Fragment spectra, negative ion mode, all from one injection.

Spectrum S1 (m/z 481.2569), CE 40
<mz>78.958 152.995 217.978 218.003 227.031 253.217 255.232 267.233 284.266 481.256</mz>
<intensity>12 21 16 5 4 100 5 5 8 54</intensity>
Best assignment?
Lipid: LPG 16:1 (C22H43O9P, [M-H]-). RT = 10.3 min.
Fragment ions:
  78.958 = O3P-
  152.995 = C3H6O5P-
  253.217 = C16H29O2-
  255.232 = C16H31O2-
  481.256 = C22H42O9P- (precursor)

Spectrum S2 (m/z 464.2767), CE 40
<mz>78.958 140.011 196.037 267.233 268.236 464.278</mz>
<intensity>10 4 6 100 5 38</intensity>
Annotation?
lysophosphatidylethanolamine; LPE 17:1; C22H44NO7P; [M-H]-. RT = 10.1 min.
Fragment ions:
  78.958 = O3P-
  140.011 = C2H7NO4P-
  196.037 = C5H11NO5P-
  267.233 = C17H31O2-
  464.278 = C22H43NO7P- (precursor)

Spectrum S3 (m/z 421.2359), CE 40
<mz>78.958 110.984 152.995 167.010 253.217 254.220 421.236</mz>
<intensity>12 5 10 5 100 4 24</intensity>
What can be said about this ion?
C20H38O7P-; most likely C20H39O7P as [M-H]-. No structure assigned. Class: Glycerophospholipids. Estimated probability 0.97. RT = 10.2 min.
Ranked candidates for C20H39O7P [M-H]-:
  CCCCCCC=CCCCCCCCC(=O)OCC(O)COP(=O)(O)OC (in silico): 0.17
  CCCCCCC=CCCCCCCCC(=O)OC(CO)COP(=O)(O)OC (in silico): 0.04
  none of these: 0.79
Fragment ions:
  78.958 = O3P-
  110.984 = CH4O4P-
  152.995 = C3H6O5P-
  167.010 = C4H8O5P-
  253.217 = C16H29O2-
  421.236 = C20H38O7P- (precursor)

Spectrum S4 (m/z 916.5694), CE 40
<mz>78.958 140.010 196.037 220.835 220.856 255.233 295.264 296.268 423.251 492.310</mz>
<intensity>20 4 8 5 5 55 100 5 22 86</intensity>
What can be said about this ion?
Unassigned. RT = 10.1 min

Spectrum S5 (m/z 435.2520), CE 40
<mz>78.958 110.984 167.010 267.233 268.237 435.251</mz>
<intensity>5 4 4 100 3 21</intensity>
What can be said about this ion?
Lipid LPA 18:1 (C21H41O7P, [M-H]-); chains and positions are not fixed. Estimated probability 0.94. RT = 10.1 min.
Fragment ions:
  78.958 = O3P-
  110.984 = CH4O4P-
  167.010 = C4H8O5P-
  267.233 = C17H31O2-
  435.251 = C21H40O7P- (precursor)

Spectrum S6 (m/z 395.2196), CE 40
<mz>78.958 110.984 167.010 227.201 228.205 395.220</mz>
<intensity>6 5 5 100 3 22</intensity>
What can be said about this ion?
C18H36O7P-; most likely C18H37O7P as [M-H]-. No structure assigned. Estimated probability 0.98. RT = 10.1 min.
Ranked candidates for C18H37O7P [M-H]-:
  CCCCCCCCCCCCCC(=O)OCC(O)COP(=O)(O)OC (in silico): 0.14
  (2-methoxy-3-phosphonooxypropyl) tetradecanoate, CCCCCCCCCCCCCC(=O)OCC(COP(=O)(O)O)OC: 0.05
  CCCCCCCCCCCCCC(=O)OC(CO)COP(=O)(O)OC (in silico): 0.04
  none of these: 0.77
Fragment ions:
  78.958 = O3P-
  110.984 = CH4O4P-
  167.010 = C4H8O5P-
  227.201 = C14H27O2-
  395.220 = C18H36O7P- (precursor)

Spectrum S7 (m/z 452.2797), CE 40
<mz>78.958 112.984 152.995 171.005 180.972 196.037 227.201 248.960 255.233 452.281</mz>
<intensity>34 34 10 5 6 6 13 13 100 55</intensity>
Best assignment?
Fragments are those of a lysophosphatidylethanolamine. Mass fits LPE 16:0, C21H44NO7P, as [M-H]-. RT = 9.8 min.
Fragment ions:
  78.958 = O3P-
  152.995 = C3H6O5P-
  171.005 = C3H8O6P-
  196.037 = C5H11NO5P-
  227.201 = C14H27O2-
  255.233 = C16H31O2-
  452.281 = C21H43NO7P- (precursor)

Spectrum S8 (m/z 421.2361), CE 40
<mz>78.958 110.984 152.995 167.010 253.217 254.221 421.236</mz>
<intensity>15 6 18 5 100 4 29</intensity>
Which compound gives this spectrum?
C20H38O7P-; most likely C20H39O7P as [M-H]-. No structure assigned. Class: Glycerophospholipids. Estimated probability 0.97. RT = 10.0 min.
Ranked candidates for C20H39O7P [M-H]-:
  CCCCCCC=CCCCCCCCC(=O)OCC(O)COP(=O)(O)OC (in silico): 0.17
  CCCCCCC=CCCCCCCCC(=O)OC(CO)COP(=O)(O)OC (in silico): 0.04
  none of these: 0.79
Fragment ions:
  78.958 = O3P-
  110.984 = CH4O4P-
  152.995 = C3H6O5P-
  167.010 = C4H8O5P-
  253.217 = C16H29O2-
  421.236 = C20H38O7P- (precursor)

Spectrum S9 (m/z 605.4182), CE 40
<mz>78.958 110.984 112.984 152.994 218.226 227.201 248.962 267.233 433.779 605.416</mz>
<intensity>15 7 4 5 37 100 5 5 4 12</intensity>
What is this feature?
C32H62O8P-; most likely C32H63O8P as [M-H]-. No structure assigned. Class: Glycerophospholipids. Estimated probability 0.93. RT = 10.3 min.
Ranked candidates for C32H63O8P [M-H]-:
  CCCCCCCCCCCCCC(=O)OCC(COP(=O)(O)OC)OC(=O)CCCCCCCCCCCCC: 0.30
  CCCCCCCCCCCCCC(=O)OCC(COP(=O)(O)CO)OC(=O)CCCCCCCCCCCCC: 0.04
  CCCCCCCCCCCCCCC(=O)OC(COC(=O)CCCCCCCCCCCC)COP(=O)(O)OC: 0.03
  CCCCCCCCCCCCCCCC(=O)OCC(COP(=O)(O)OC)OC(=O)CCCCCCCCCCC: 0.03
  none of these: 0.60
Fragment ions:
  78.958 = O3P-
  110.984 = CH4O4P-
  152.994 = C3H6O5P-
  227.201 = C14H27O2-
  267.233 = C17H31O2-
  605.416 = C32H62O8P- (precursor)

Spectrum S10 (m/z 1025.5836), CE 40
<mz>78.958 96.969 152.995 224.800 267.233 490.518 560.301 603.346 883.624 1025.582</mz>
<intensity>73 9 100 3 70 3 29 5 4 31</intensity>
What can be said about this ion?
Unassigned. RT = 10.0 min

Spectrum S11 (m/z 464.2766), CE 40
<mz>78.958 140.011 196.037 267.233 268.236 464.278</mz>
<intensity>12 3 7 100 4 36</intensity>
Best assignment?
lysophosphatidylethanolamine; LPE 17:1; C22H44NO7P; [M-H]-. RT = 9.8 min.
Fragment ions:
  78.958 = O3P-
  196.037 = C5H11NO5P-
  267.233 = C17H31O2-
  464.278 = C22H43NO7P- (precursor)

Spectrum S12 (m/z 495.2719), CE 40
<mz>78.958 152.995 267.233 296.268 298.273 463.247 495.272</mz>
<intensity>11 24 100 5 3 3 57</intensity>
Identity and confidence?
Lipid: LPG 17:1 (C23H45O9P, [M-H]-). Double-bond position and branching are not determined. RT = 9.9 min.
Fragment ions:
  78.958 = O3P-
  152.995 = C3H6O5P-
  267.233 = C17H31O2-
  495.272 = C23H44O9P- (precursor)

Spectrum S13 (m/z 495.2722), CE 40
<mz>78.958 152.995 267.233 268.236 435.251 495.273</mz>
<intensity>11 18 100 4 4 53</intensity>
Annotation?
lysophosphatidylglycerol; LPG 17:1; C23H45O9P; [M-H]-. RT = 10.3 min.
Fragment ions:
  78.958 = O3P-
  152.995 = C3H6O5P-
  267.233 = C17H31O2-
  495.273 = C23H44O9P- (precursor)

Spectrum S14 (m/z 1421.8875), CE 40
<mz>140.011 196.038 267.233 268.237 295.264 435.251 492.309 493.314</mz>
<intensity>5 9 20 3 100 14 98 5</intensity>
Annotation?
No annotation. RT = 10.1 min

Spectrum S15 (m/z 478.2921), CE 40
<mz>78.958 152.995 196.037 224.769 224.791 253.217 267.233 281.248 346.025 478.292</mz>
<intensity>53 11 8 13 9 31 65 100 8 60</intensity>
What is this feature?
Level 3: LPE 18:1 | C23H46NO7P | [M-H]-. RT = 10.1 min.
Fragment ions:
  78.958 = O3P-
  152.995 = C3H6O5P-
  196.037 = C5H11NO5P-
  253.217 = C16H29O2-
  267.233 = C17H31O2-
  281.248 = C18H33O2-
  478.292 = C23H45NO7P- (precursor)

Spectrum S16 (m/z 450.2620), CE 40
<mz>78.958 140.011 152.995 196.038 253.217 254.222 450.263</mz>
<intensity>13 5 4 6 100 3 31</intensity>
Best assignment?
lysophosphatidylethanolamine; LPE 16:1; C21H42NO7P; [M-H]-. RT = 10.1 min.
Fragment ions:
  78.958 = O3P-
  140.011 = C2H7NO4P-
  253.217 = C16H29O2-
  450.263 = C21H41NO7P- (precursor)

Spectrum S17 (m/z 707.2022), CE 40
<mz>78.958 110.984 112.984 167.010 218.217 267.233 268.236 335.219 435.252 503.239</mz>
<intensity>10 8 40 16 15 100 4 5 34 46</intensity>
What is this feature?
Unknown. RT = 10.3 min

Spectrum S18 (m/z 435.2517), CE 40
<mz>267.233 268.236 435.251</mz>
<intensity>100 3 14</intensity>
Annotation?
Lipid LPA 18:1 (C21H41O7P, [M-H]-); chains and positions are not fixed. Estimated probability 0.94. RT = 9.9 min.
Fragment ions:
  267.233 = C17H31O2-
  435.251 = C21H40O7P- (precursor)

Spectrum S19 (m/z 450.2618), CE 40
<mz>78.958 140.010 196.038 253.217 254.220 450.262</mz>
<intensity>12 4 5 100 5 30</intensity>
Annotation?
Level 3: LPE 16:1 | C21H42NO7P | [M-H]-. RT = 9.9 min.
Fragment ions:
  78.958 = O3P-
  196.038 = C5H11NO5P-
  253.217 = C16H29O2-
  450.262 = C21H41NO7P- (precursor)

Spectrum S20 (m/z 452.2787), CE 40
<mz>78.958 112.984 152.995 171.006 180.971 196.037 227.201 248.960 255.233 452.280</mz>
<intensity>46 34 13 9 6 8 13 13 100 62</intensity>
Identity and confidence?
Fragments are those of a lysophosphatidylethanolamine. Mass fits LPE 16:0, C21H44NO7P, as [M-H]-. RT = 9.8 min.
Fragment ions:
  78.958 = O3P-
  152.995 = C3H6O5P-
  171.006 = C3H8O6P-
  196.037 = C5H11NO5P-
  227.201 = C14H27O2-
  255.233 = C16H31O2-
  452.280 = C21H43NO7P- (precursor)

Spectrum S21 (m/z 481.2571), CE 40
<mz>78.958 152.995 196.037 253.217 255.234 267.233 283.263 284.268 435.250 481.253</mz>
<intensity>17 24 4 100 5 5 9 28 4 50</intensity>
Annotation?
Level 3: LPG 16:1 | C22H43O9P | [M-H]-. RT = 10.1 min.
Fragment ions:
  78.958 = O3P-
  152.995 = C3H6O5P-
  253.217 = C16H29O2-
  255.234 = C16H31O2-
  481.253 = C22H42O9P- (precursor)

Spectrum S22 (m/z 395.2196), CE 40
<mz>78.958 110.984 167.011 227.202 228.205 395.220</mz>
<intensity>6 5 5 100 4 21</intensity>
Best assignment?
C18H36O7P-; most likely C18H37O7P as [M-H]-. No structure assigned. Class: Glycerophospholipids. Estimated probability 0.98. RT = 10.2 min.
Ranked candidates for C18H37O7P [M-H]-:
  CCCCCCCCCCCCCC(=O)OCC(O)COP(=O)(O)OC (in silico): 0.14
  (2-methoxy-3-phosphonooxypropyl) tetradecanoate, CCCCCCCCCCCCCC(=O)OCC(COP(=O)(O)O)OC: 0.05
  CCCCCCCCCCCCCC(=O)OC(CO)COP(=O)(O)OC (in silico): 0.04
  none of these: 0.77
Fragment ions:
  78.958 = O3P-
  110.984 = CH4O4P-
  167.011 = C4H8O5P-
  227.202 = C14H27O2-
  395.220 = C18H36O7P- (precursor)

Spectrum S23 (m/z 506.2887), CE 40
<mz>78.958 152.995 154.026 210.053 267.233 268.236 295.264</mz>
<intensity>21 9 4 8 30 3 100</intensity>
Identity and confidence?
C24H45NO8P-; most likely C24H46NO8P as [M-H]-. No structure assigned. Class: Glycerophospholipids. Estimated probability 0.93. RT = 10.1 min.
Ranked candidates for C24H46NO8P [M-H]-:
  CCCCCCCC=CCCCCCCCC(=O)OCC(O)COP(=O)(O)OCCNC(C)=O: 0.17
  CCCCCCC1CC1CCCCCCCC(=O)OCC(COP(=O)(O)OCCNC)OC=O (in silico): 0.04
  CCCCCCCC=CCCCCCCCC(=O)NCCOP(=O)(O)OCC(O)COC(C)=O: 0.03
  none of these: 0.76
Fragment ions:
  78.958 = O3P-
  152.995 = C3H6O5P-
  210.053 = C6H13NO5P-
  267.233 = C17H31O2-
  295.264 = C19H35O2-

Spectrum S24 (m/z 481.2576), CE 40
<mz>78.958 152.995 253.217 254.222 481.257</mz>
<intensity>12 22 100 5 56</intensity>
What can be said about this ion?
[M-H]- of LPG 16:1, C22H43O9P (rule-based lipid annotation). RT = 9.8 min.
Fragment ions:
  78.958 = O3P-
  152.995 = C3H6O5P-
  253.217 = C16H29O2-
  481.257 = C22H42O9P- (precursor)

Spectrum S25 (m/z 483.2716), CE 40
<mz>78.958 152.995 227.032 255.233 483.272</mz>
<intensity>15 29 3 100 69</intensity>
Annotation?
LPG 16:0, C22H45O9P, [M-H]-; lysophosphatidylglycerol by its class-specific fragments. RT = 9.9 min.
Fragment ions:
  78.958 = O3P-
  152.995 = C3H6O5P-
  255.233 = C16H31O2-
  483.272 = C22H44O9P- (precursor)

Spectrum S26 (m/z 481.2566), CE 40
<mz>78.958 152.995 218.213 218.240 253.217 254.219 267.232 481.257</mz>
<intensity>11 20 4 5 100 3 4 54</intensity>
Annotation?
[M-H]- of LPG 16:1, C22H43O9P (rule-based lipid annotation). The chain is known only by its carbons and double bonds. RT = 9.8 min.
Fragment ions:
  78.958 = O3P-
  152.995 = C3H6O5P-
  253.217 = C16H29O2-
  481.257 = C22H42O9P- (precursor)

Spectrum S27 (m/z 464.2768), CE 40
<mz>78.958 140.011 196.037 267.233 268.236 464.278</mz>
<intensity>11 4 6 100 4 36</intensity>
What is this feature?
Level 3: LPE 17:1 | C22H44NO7P | [M-H]-. RT = 10.0 min.
Fragment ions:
  78.958 = O3P-
  196.037 = C5H11NO5P-
  267.233 = C17H31O2-
  464.278 = C22H43NO7P- (precursor)

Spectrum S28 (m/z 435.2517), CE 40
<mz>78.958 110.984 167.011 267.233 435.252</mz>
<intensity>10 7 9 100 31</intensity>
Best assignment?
Lipid LPA 18:1 (C21H41O7P, [M-H]-); chains and positions are not fixed. Estimated probability 0.94. RT = 10.2 min.
Fragment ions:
  78.958 = O3P-
  110.984 = CH4O4P-
  167.011 = C4H8O5P-
  267.233 = C17H31O2-
  435.252 = C21H40O7P- (precursor)

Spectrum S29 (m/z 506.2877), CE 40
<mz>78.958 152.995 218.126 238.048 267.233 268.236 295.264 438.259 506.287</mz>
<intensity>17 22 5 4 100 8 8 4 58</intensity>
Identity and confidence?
C24H45NO8P-; most likely C24H46NO8P as [M-H]-. No structure assigned. Class: Glycerophospholipids. Estimated probability 0.95. RT = 10.0 min.
Ranked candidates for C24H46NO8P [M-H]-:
  CCCCCCCC=CCCCCCCCC(=O)OCC(O)COP(=O)(O)OCCNC(C)=O: 0.17
  CCCCCCC1CC1CCCCCCCC(=O)OCC(COP(=O)(O)OCCNC)OC=O (in silico): 0.04
  CCCCCCCC=CCCCCCCCC(=O)NCCOP(=O)(O)OCC(O)COC(C)=O: 0.03
  none of these: 0.76
Fragment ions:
  78.958 = O3P-
  152.995 = C3H6O5P-
  267.233 = C17H31O2-
  295.264 = C19H35O2-
  506.287 = C24H45NO8P- (precursor)

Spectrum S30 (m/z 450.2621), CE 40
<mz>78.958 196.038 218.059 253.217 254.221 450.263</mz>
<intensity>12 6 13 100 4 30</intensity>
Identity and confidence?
LPE 16:1, C21H42NO7P, [M-H]-; lysophosphatidylethanolamine by its class-specific fragments. RT = 10.2 min.
Fragment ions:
  78.958 = O3P-
  196.038 = C5H11NO5P-
  253.217 = C16H29O2-
  450.263 = C21H41NO7P- (precursor)

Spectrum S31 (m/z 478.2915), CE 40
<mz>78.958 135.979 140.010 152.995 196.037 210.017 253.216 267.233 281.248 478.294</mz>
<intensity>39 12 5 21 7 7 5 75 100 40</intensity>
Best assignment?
LPE 18:1, C23H46NO7P, [M-H]-; lysophosphatidylethanolamine by its class-specific fragments. RT = 9.8 min.
Fragment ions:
  78.958 = O3P-
  135.979 = C2H3NO4P-
  140.010 = C2H7NO4P-
  152.995 = C3H6O5P-
  196.037 = C5H11NO5P-
  210.017 = C5H9NO6P-
  253.216 = C16H29O2-
  267.233 = C17H31O2-
  281.248 = C18H33O2-
  478.294 = C23H45NO7P- (precursor)

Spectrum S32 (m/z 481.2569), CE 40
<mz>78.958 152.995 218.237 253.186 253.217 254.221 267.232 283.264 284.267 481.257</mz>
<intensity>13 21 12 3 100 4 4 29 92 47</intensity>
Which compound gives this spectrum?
Lipid: LPG 16:1 (C22H43O9P, [M-H]-). RT = 10.0 min.
Fragment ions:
  78.958 = O3P-
  152.995 = C3H6O5P-
  253.217 = C16H29O2-
  481.257 = C22H42O9P- (precursor)

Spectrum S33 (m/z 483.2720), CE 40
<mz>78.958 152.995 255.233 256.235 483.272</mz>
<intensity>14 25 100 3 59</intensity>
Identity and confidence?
Level 3: LPG 16:0 | C22H45O9P | [M-H]-. The spectrum gives chain length, not branching or attachment site. RT = 10.1 min.
Fragment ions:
  78.958 = O3P-
  152.995 = C3H6O5P-
  255.233 = C16H31O2-
  483.272 = C22H44O9P- (precursor)

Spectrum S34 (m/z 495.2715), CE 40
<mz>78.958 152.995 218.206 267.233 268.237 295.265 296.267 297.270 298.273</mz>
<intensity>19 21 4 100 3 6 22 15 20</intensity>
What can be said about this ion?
Level 3: LPG 17:1 | C23H45O9P | [M-H]-. RT = 10.1 min.
Fragment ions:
  78.958 = O3P-
  152.995 = C3H6O5P-
  267.233 = C17H31O2-

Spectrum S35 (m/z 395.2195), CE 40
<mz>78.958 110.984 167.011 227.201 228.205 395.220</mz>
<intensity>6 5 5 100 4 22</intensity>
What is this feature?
C18H36O7P-; most likely C18H37O7P as [M-H]-. No structure assigned. Class: Glycerophospholipids. Estimated probability 0.98. RT = 9.9 min.
Ranked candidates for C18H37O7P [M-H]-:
  CCCCCCCCCCCCCC(=O)OCC(O)COP(=O)(O)OC (in silico): 0.14
  (2-methoxy-3-phosphonooxypropyl) tetradecanoate, CCCCCCCCCCCCCC(=O)OCC(COP(=O)(O)O)OC: 0.05
  CCCCCCCCCCCCCC(=O)OC(CO)COP(=O)(O)OC (in silico): 0.04
  none of these: 0.77
Fragment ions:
  78.958 = O3P-
  110.984 = CH4O4P-
  167.011 = C4H8O5P-
  227.201 = C14H27O2-
  395.220 = C18H36O7P- (precursor)

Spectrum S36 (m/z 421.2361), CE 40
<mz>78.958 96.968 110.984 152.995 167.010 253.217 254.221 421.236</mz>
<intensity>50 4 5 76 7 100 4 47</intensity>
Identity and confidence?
C20H38O7P-; most likely C20H39O7P as [M-H]-. No structure assigned. Class: Glycerophospholipids. Estimated probability 0.96. RT = 9.8 min.
Ranked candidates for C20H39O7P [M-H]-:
  CCCCCCC=CCCCCCCCC(=O)OCC(O)COP(=O)(O)OC (in silico): 0.17
  CCCCCCC=CCCCCCCCC(=O)OC(CO)COP(=O)(O)OC (in silico): 0.04
  none of these: 0.79
Fragment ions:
  78.958 = O3P-
  110.984 = CH4O4P-
  152.995 = C3H6O5P-
  167.010 = C4H8O5P-
  253.217 = C16H29O2-
  421.236 = C20H38O7P- (precursor)

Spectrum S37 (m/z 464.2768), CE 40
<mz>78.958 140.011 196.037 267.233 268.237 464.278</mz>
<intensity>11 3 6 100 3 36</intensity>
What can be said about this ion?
Level 3: LPE 17:1 | C22H44NO7P | [M-H]-. RT = 10.3 min.
Fragment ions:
  78.958 = O3P-
  196.037 = C5H11NO5P-
  267.233 = C17H31O2-
  464.278 = C22H43NO7P- (precursor)

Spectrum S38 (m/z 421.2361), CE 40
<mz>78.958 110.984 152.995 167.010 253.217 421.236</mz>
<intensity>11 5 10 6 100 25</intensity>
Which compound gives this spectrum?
C20H38O7P-; most likely C20H39O7P as [M-H]-. No structure assigned. Class: Glycerophospholipids. Estimated probability 0.97. RT = 10.3 min.
Ranked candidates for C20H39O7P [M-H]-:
  CCCCCCC=CCCCCCCCC(=O)OCC(O)COP(=O)(O)OC (in silico): 0.17
  CCCCCCC=CCCCCCCCC(=O)OC(CO)COP(=O)(O)OC (in silico): 0.04
  none of these: 0.79
Fragment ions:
  78.958 = O3P-
  110.984 = CH4O4P-
  152.995 = C3H6O5P-
  167.010 = C4H8O5P-
  253.217 = C16H29O2-
  421.236 = C20H38O7P- (precursor)

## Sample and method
Sample origin: Edwardsiella tarda
Instrument: Agilent 6470A
Sample metadata: medium: M9 minimal medium; material: Bacterial cells; strain: ATCC 15947; treatment: control (no arginine); time: 5 h; chromatography: Normal phase; Agilent ZORBAX Eclipse Plus C18 (100 x 2.1 mm, 3.5 µm)
Dataset: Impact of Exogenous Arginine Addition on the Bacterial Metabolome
